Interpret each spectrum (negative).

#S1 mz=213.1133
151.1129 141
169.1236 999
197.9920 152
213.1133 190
Ion C11H17O4-, likely [M-H]- of C11H18O4; structure open.
Annotated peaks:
213.1133 = C11H17O4- (precursor)
169.1236 = C10H17O2- (loss of CO2)
151.1129 = C10H15O- (loss of CH2O3)
Chance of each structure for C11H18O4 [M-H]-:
2,2'-(3-methylcyclohexane-1,1-diyl)diacetic acid, CC1CCCC(CC(=O)O)(CC(=O)O)C1, p=0.14
Piliformic-acid, CCCCCC=C(C(=O)O)C(C)C(=O)O, p=0.04
other, p=0.82

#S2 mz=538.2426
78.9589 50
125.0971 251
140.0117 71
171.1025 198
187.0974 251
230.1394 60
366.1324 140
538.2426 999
The ion is C23H41NO11P-. Likely class: Glycerophospholipids.
Annotated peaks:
538.2426 = C23H41NO11P- (precursor)
366.1324 = C14H25NO8P- (loss of C9H16O3)
230.1394 = C11H20NO4-
187.0974 = C9H15O4-
171.1025 = C9H15O3-
140.0117 = C2H7NO4P-
125.0971 = C8H13O-
78.9589 = O3P-

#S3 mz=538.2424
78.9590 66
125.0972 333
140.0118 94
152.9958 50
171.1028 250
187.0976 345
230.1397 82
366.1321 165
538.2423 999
The ion is C23H41NO11P-. Likely class: Glycerophospholipids.
Annotated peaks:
538.2423 = C23H41NO11P- (precursor)
366.1321 = C14H25NO8P- (loss of C9H16O3)
230.1397 = C11H20NO4-
187.0976 = C9H15O4-
171.1028 = C9H15O3-
152.9958 = C3H6O5P-
140.0118 = C2H7NO4P-
125.0972 = C8H13O-
78.9590 = O3P-

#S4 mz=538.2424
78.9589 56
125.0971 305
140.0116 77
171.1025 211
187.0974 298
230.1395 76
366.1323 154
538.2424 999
The ion is C23H41NO11P-. Likely class: Glycerophospholipids.
Annotated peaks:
538.2424 = C23H41NO11P- (precursor)
366.1323 = C14H25NO8P- (loss of C9H16O3)
230.1395 = C11H20NO4-
187.0974 = C9H15O4-
171.1025 = C9H15O3-
140.0116 = C2H7NO4P-
125.0971 = C8H13O-
78.9589 = O3P-

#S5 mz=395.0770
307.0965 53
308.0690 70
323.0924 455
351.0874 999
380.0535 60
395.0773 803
Ion C21H15O8-, likely [M-H]- of C21H16O8; structure open.
Annotated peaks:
395.0773 = C21H15O8- (precursor)
351.0874 = C20H15O6- (loss of CO2)
323.0924 = C19H15O5- (loss of C2O3)

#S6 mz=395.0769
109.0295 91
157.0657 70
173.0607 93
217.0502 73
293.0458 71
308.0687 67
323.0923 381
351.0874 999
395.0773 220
Ion C21H15O8-, likely [M-H]- of C21H16O8; structure open.
Annotated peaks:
395.0773 = C21H15O8- (precursor)
351.0874 = C20H15O6- (loss of CO2)
323.0923 = C19H15O5- (loss of C2O3)
293.0458 = C17H9O5- (loss of C4H6O3)
217.0502 = C12H9O4- (loss of C9H6O4)
173.0607 = C11H9O2-
157.0657 = C11H9O-
109.0295 = C6H5O2-

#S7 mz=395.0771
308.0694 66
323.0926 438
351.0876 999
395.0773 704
Ion C21H15O8-, likely [M-H]- of C21H16O8; structure open.
Annotated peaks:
395.0773 = C21H15O8- (precursor)
351.0876 = C20H15O6- (loss of CO2)
323.0926 = C19H15O5- (loss of C2O3)

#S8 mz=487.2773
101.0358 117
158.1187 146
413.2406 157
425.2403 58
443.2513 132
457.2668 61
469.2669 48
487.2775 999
The ion is C22H39N4O8-.
Annotated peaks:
487.2775 = C22H39N4O8- (precursor)
469.2669 = C22H37N4O7- (loss of H2O)
457.2668 = C21H37N4O7- (loss of CH2O)
443.2513 = C20H35N4O7- (loss of C2H4O)
425.2403 = C20H33N4O6- (loss of C2H6O2)
413.2406 = C19H33N4O6- (loss of C3H6O2)
158.1187 = C8H16NO2-
101.0358 = C3H5N2O2-

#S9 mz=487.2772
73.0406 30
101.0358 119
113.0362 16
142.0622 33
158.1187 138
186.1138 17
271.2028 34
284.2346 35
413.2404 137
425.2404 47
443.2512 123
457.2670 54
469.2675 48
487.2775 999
The ion is C22H39N4O8-.
Annotated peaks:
487.2775 = C22H39N4O8- (precursor)
469.2675 = C22H37N4O7- (loss of H2O)
457.2670 = C21H37N4O7- (loss of CH2O)
443.2512 = C20H35N4O7- (loss of C2H4O)
425.2404 = C20H33N4O6- (loss of C2H6O2)
413.2404 = C19H33N4O6- (loss of C3H6O2)
284.2346 = C15H30N3O2-
271.2028 = C14H27N2O3-
186.1138 = C9H16NO3-
158.1187 = C8H16NO2-
142.0622 = C5H8N3O2-
113.0362 = C4H5N2O2-
101.0358 = C3H5N2O2-
73.0406 = C2H5N2O-

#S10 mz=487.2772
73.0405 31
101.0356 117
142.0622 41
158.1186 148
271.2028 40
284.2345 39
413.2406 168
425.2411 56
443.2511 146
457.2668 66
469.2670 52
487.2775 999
The ion is C22H39N4O8-.
Annotated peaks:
487.2775 = C22H39N4O8- (precursor)
469.2670 = C22H37N4O7- (loss of H2O)
457.2668 = C21H37N4O7- (loss of CH2O)
443.2511 = C20H35N4O7- (loss of C2H4O)
425.2411 = C20H33N4O6- (loss of C2H6O2)
413.2406 = C19H33N4O6- (loss of C3H6O2)
284.2345 = C15H30N3O2-
271.2028 = C14H27N2O3-
158.1186 = C8H16NO2-
142.0622 = C5H8N3O2-
101.0356 = C3H5N2O2-
73.0405 = C2H5N2O-

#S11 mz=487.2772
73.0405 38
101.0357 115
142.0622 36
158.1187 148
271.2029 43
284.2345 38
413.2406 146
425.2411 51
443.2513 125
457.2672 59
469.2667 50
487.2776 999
The ion is C22H39N4O8-.
Annotated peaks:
487.2776 = C22H39N4O8- (precursor)
469.2667 = C22H37N4O7- (loss of H2O)
457.2672 = C21H37N4O7- (loss of CH2O)
443.2513 = C20H35N4O7- (loss of C2H4O)
425.2411 = C20H33N4O6- (loss of C2H6O2)
413.2406 = C19H33N4O6- (loss of C3H6O2)
284.2345 = C15H30N3O2-
271.2029 = C14H27N2O3-
158.1187 = C8H16NO2-
142.0622 = C5H8N3O2-
101.0357 = C3H5N2O2-
73.0405 = C2H5N2O-

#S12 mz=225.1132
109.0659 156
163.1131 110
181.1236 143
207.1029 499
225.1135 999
Ion C12H17O4-, likely [M-H]- of C12H18O4; structure open.
Annotated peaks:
225.1135 = C12H17O4- (precursor)
207.1029 = C12H15O3- (loss of H2O)
181.1236 = C11H17O2- (loss of CO2)
163.1131 = C11H15O- (loss of CH2O3)
109.0659 = C7H9O- (loss of C5H8O3)
Chance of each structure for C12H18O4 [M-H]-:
7-(2-hydroxy-5-oxocyclopenten-1-yl)heptanoic acid, O=C(O)CCCCCCC1=C(O)CCC1=O, p=0.16
6-(2-formyl-5-oxocyclopentyl)hexanoic acid, O=CC1CCC(=O)C1CCCCCC(=O)O, p=0.07
7-(4-hydroxy-5-oxocyclopenten-1-yl)heptanoic acid, O=C(O)CCCCCCC1=CCC(O)C1=O, p=0.03
other, p=0.74

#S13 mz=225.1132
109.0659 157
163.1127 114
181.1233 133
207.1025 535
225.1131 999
Ion C12H17O4-, likely [M-H]- of C12H18O4; structure open.
Annotated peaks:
225.1131 = C12H17O4- (precursor)
207.1025 = C12H15O3- (loss of H2O)
181.1233 = C11H17O2- (loss of CO2)
163.1127 = C11H15O- (loss of CH2O3)
109.0659 = C7H9O- (loss of C5H8O3)
Chance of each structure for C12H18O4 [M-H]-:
7-(2-hydroxy-5-oxocyclopenten-1-yl)heptanoic acid, O=C(O)CCCCCCC1=C(O)CCC1=O, p=0.16
6-(2-formyl-5-oxocyclopentyl)hexanoic acid, O=CC1CCC(=O)C1CCCCCC(=O)O, p=0.07
7-(4-hydroxy-5-oxocyclopenten-1-yl)heptanoic acid, O=C(O)CCCCCCC1=CCC(O)C1=O, p=0.03
other, p=0.74

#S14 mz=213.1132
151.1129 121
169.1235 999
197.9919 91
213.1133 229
Ion C11H17O4-, likely [M-H]- of C11H18O4; structure open.
Annotated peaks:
213.1133 = C11H17O4- (precursor)
169.1235 = C10H17O2- (loss of CO2)
151.1129 = C10H15O- (loss of CH2O3)
Chance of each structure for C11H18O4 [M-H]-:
2,2'-(3-methylcyclohexane-1,1-diyl)diacetic acid, CC1CCCC(CC(=O)O)(CC(=O)O)C1, p=0.07
Piliformic-acid, CCCCCC=C(C(=O)O)C(C)C(=O)O, p=0.04
other, p=0.89

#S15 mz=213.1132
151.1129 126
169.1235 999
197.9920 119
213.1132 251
Ion C11H17O4-, likely [M-H]- of C11H18O4; structure open.
Annotated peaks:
213.1132 = C11H17O4- (precursor)
169.1235 = C10H17O2- (loss of CO2)
151.1129 = C10H15O- (loss of CH2O3)
Chance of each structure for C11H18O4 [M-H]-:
2,2'-(3-methylcyclohexane-1,1-diyl)diacetic acid, CC1CCCC(CC(=O)O)(CC(=O)O)C1, p=0.07
Piliformic-acid, CCCCCC=C(C(=O)O)C(C)C(=O)O, p=0.04
other, p=0.89

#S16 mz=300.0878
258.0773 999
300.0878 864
The ion is C16H14NO5-. Likely class: Benzene and substituted derivatives.
Annotated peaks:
300.0878 = C16H14NO5- (precursor)
258.0773 = C14H12NO4- (loss of C2H2O)

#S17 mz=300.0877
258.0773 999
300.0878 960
Ion C16H14NO5-, likely [M-H]- of C16H15NO5; structure open. Likely class: Benzene and substituted derivatives.
Annotated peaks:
300.0878 = C16H14NO5- (precursor)
258.0773 = C14H12NO4- (loss of C2H2O)

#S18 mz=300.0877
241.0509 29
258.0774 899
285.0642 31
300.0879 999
Ion C16H14NO5-, likely [M-H]- of C16H15NO5; structure open. Likely class: Benzene and substituted derivatives.
Annotated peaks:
300.0879 = C16H14NO5- (precursor)
258.0774 = C14H12NO4- (loss of C2H2O)

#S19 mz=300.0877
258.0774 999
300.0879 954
The ion is C16H14NO5-. Likely class: Benzene and substituted derivatives.
Annotated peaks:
300.0879 = C16H14NO5- (precursor)
258.0774 = C14H12NO4- (loss of C2H2O)

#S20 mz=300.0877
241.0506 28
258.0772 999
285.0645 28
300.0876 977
Ion C16H14NO5-, likely [M-H]- of C16H15NO5; structure open. Likely class: Benzene and substituted derivatives.
Annotated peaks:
300.0876 = C16H14NO5- (precursor)
258.0772 = C14H12NO4- (loss of C2H2O)

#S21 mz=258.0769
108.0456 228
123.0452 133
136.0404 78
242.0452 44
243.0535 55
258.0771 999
The ion is C14H12NO4-. Likely class: Benzene and substituted derivatives.
Annotated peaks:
258.0771 = C14H12NO4- (precursor)
243.0535 = C13H9NO4-•
242.0452 = C13H8NO4- (loss of CH4)
136.0404 = C7H6NO2- (loss of C7H6O2)
123.0452 = C7H7O2- (loss of C7H5NO2)
108.0456 = C6H6NO- (loss of C8H6O3)

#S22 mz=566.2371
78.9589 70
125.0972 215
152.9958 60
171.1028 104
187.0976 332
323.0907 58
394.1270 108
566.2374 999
Formula C24H42NO12P ([M-H]-), rings plus double bonds: 5. No structure assigned.
Annotated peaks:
566.2374 = C24H41NO12P- (precursor)
394.1270 = C15H25NO9P- (loss of C9H16O3)
323.0907 = C12H20O8P-
187.0976 = C9H15O4-
171.1028 = C9H15O3-
152.9958 = C3H6O5P-
125.0972 = C8H13O-
78.9589 = O3P-

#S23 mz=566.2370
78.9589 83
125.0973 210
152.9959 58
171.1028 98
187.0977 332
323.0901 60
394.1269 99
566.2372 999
Ion C24H41NO12P-; neutral C24H42NO12P, RDBE 5; structure open.
Annotated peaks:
566.2372 = C24H41NO12P- (precursor)
394.1269 = C15H25NO9P- (loss of C9H16O3)
323.0901 = C12H20O8P-
187.0977 = C9H15O4-
171.1028 = C9H15O3-
152.9959 = C3H6O5P-
125.0973 = C8H13O-
78.9589 = O3P-

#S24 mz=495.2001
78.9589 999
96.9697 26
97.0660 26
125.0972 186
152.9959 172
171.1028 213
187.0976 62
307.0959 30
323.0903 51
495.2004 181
The ion is C21H36O11P-. Likely class: Glycerophospholipids.
Annotated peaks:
495.2004 = C21H36O11P- (precursor)
323.0903 = C12H20O8P- (loss of C9H16O3)
187.0976 = C9H15O4-
171.1028 = C9H15O3-
152.9959 = C3H6O5P-
125.0972 = C8H13O-
78.9589 = O3P-

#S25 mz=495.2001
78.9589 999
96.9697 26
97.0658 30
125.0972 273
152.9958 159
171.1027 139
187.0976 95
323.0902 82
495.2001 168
The ion is C21H36O11P-. Likely class: Glycerophospholipids.
Annotated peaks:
495.2001 = C21H36O11P- (precursor)
323.0902 = C12H20O8P- (loss of C9H16O3)
187.0976 = C9H15O4-
171.1027 = C9H15O3-
152.9958 = C3H6O5P-
125.0972 = C8H13O-
78.9589 = O3P-

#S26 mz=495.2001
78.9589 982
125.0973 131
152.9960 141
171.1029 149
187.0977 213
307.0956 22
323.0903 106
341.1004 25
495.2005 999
The ion is C21H36O11P-. Likely class: Glycerophospholipids.
Annotated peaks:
495.2005 = C21H36O11P- (precursor)
323.0903 = C12H20O8P- (loss of C9H16O3)
187.0977 = C9H15O4-
171.1029 = C9H15O3-
152.9960 = C3H6O5P-
125.0973 = C8H13O-
78.9589 = O3P-

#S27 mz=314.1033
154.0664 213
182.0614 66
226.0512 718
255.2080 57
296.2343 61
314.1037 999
Best ion formula, uncertain: C17H16NO5-.
Annotated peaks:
314.1037 = C17H16NO5- (precursor)
226.0512 = C13H8NO3- (loss of C4H8O2)
182.0614 = C12H8NO- (loss of C5H8O4)
154.0664 = C11H8N- (loss of C6H8O5)

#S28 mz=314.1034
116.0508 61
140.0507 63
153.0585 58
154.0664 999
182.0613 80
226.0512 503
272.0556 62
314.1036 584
Best ion formula, uncertain: C17H16NO5-.
Annotated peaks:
314.1036 = C17H16NO5- (precursor)
226.0512 = C13H8NO3- (loss of C4H8O2)
182.0613 = C12H8NO- (loss of C5H8O4)
154.0664 = C11H8N- (loss of C6H8O5)
140.0507 = C10H6N- (loss of C7H10O5)
116.0508 = C8H6N- (loss of C9H10O5)

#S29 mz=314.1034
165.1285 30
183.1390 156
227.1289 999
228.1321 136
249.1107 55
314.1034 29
No confident match or formula.

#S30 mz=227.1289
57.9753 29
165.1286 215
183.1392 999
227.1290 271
Ion C12H19O4-, likely [M-H]- of C12H20O4; structure open.
Annotated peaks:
227.1290 = C12H19O4- (precursor)
183.1392 = C11H19O2- (loss of CO2)
165.1286 = C11H17O- (loss of CH2O3)

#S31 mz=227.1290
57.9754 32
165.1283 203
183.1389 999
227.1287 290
Ion C12H19O4-, likely [M-H]- of C12H20O4; structure open.
Annotated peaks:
227.1287 = C12H19O4- (precursor)
183.1389 = C11H19O2- (loss of CO2)
165.1283 = C11H17O- (loss of CH2O3)

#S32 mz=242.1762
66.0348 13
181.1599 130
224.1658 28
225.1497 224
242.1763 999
Ion C13H24NO3-, likely [M-H]- of C13H25NO3; structure open. Likely class: Fatty Acyls.
Annotated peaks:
242.1763 = C13H24NO3- (precursor)
225.1497 = C13H21O3- (loss of NH3)
224.1658 = C13H22NO2- (loss of H2O)
181.1599 = C12H21O- (loss of CH3NO2)
66.0348 = C4H4N- (loss of C9H20O3)
Chance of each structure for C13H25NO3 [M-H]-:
13-amino-13-oxotridecanoic acid, NC(=O)CCCCCCCCCCCC(=O)O (in silico), p=0.17
other, p=0.83

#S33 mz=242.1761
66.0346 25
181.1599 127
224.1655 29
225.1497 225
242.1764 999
Ion C13H24NO3-, likely [M-H]- of C13H25NO3; structure open. Likely class: Fatty Acyls.
Annotated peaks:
242.1764 = C13H24NO3- (precursor)
225.1497 = C13H21O3- (loss of NH3)
224.1655 = C13H22NO2- (loss of H2O)
181.1599 = C12H21O- (loss of CH3NO2)
66.0346 = C4H4N- (loss of C9H20O3)
Chance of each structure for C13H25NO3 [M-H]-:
13-amino-13-oxotridecanoic acid, NC(=O)CCCCCCCCCCCC(=O)O (in silico), p=0.17
other, p=0.83
